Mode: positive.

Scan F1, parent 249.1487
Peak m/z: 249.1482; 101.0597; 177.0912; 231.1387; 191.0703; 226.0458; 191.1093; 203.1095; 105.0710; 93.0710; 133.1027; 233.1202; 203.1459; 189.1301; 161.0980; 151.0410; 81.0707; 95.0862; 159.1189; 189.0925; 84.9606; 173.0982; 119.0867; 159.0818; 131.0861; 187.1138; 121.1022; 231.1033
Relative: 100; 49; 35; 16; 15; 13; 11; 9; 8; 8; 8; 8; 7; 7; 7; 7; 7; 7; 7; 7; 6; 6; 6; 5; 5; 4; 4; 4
annotation: precursor; C5H9O2+; C11H13O2+ loss of C4H8O; C15H19O2+ loss of H2O; C11H11O3+ loss of C4H10; -; -; -; -; -; -; -; -; -; -; -; C6H9+; C7H11+; -; -; -; -; -; -; C10H11+; -; C9H13+; -
Composition C15H21O3+; not identified further. RT 157 s.

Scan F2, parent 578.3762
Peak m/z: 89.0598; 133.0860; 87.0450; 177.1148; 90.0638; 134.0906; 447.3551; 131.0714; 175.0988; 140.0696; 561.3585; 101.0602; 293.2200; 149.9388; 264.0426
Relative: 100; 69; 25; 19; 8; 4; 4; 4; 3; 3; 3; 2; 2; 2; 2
annotation: C4H9O2+; C6H13O3+; C4H7O2+; C11H15NO+•; -; -; -; -; -; -; -; -; -; -; -
Ion C25H56NO13+, likely [M+NH4]+ of C25H52O13; structure open. RT 152 s.
Structure candidates for C25H52O13 [M+NH4]+, most likely first: COCCOCCOCCOCCOCCOCCOCCOCCOCCOCCOCCOCCO 0.30 | CC(O)COCCOCCOCCOCCOCCOCCOCCOCCOCCOCCOCCO 0.13 | OCCCOCCOCCOCCOCCOCCOCCOCCOCCOCCOCCOCCO (in silico) 0.04 | something else 0.53

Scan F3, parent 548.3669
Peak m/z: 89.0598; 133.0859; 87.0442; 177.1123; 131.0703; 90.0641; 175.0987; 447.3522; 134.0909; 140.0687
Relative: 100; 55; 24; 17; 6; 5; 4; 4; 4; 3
annotation: C4H9O2+; C6H13O3+; C4H7O2+; C8H17O4+; C6H11O3+; -; -; -; -; -
Ion C24H54NO12+, likely [M+NH4]+ of C24H50O12; structure open. RT 158 s.
Structure candidates for C24H50O12 [M+NH4]+, most likely first: CCOCCOCCOCCOCCOCCOCCOCCOCCOCCOCCOCCO (in silico) 0.13 | something else 0.87

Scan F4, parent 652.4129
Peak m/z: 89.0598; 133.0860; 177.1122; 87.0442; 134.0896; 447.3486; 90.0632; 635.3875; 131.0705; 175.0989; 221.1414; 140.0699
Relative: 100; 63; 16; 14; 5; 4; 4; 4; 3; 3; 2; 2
annotation: C4H9O2+; C6H13O3+; C8H17O4+; C4H7O2+; -; -; -; C28H59O15+ loss of NH3; C6H11O3+; -; -; -
C28H58O15, [M+NH4]+: HO-PEG14-OH or an isomer (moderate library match). OCCOCCOCCOCCOCCOCCOCCOCCOCCOCCOCCOCCOCCOCCO. RT 151 s.

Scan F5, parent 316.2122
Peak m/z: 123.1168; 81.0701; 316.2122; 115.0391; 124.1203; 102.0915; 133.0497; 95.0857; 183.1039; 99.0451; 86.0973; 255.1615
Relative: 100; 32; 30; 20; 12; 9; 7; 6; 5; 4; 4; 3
annotation: C9H15+; C6H9+; precursor; C5H7O3+; -; C5H12NO+; C5H9O4+; C7H11+; -; -; -; -
Composition C16H30NO5+; not identified further. Likely class: Fatty Acyls. RT 161 s.

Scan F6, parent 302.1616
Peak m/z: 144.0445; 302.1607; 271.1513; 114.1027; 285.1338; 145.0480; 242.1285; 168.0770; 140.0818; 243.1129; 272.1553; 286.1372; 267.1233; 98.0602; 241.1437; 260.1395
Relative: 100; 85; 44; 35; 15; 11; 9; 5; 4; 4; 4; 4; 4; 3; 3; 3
annotation: C9H6NO+; precursor; -; C5H12N3+; C15H17N4O2+ loss of NH3; -; C14H16N3O+ loss of CH4N2O; C7H10N3O2+; C6H10N3O+; C14H15N2O2+ loss of CH5N3; -; -; C15H15N4O+ loss of H2O + NH3; -; -; -
Ion C15H20N5O2+, likely [M+H]+ of C15H19N5O2; structure open. Likely class: Indoles and derivatives. RT 151 s.
Structure candidates for C15H19N5O2 [M+H]+, most likely first: N=C(N)NCCCCNC(=O)C(=O)c1c[nH]c2ccccc12 (in silico) 0.19 | something else 0.81

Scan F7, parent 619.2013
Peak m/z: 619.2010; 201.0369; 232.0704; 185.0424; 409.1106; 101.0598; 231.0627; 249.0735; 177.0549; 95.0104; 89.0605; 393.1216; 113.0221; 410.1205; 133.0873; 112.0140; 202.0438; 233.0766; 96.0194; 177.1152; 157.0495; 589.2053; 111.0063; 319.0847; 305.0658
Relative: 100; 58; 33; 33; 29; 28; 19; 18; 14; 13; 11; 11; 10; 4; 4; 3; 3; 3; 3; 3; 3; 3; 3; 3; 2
annotation: precursor; C6H10NaO6+; C11H13NaO4+•; C6H10NaO5+; C17H22NaO10+; C5H9O2+; C11H12NaO4+; C11H14NaO5+; C10H9O3+; C3H4NaO2+; C4H9O2+; -; -; -; -; -; -; -; -; -; C7H9O4+; -; C3H4NaO3+; -; C15H13O7+
Ion C28H36NaO14+, likely [M+Na]+ of C28H36O14; structure open. RT 155 s.

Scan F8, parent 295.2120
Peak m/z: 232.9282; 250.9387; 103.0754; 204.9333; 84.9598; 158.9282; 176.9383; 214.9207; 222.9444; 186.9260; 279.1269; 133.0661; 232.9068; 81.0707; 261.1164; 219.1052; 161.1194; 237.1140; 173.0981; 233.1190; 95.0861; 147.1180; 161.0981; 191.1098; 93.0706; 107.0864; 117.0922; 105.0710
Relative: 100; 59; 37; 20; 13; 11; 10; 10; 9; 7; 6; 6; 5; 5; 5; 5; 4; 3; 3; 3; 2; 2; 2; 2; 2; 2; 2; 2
No annotation. RT 153 s.

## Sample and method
Organism or sample type: Zea mays
Mass spectrometer: Q-Exactive
Preparation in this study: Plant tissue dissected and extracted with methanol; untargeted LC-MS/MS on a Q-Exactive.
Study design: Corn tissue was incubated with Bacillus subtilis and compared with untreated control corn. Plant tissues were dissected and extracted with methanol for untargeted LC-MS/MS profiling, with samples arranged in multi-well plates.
Extract: methanol
Material: corn plant tissue
Treatment: untreated control
Dataset: Corn-Bacillus Interaction V
Accession: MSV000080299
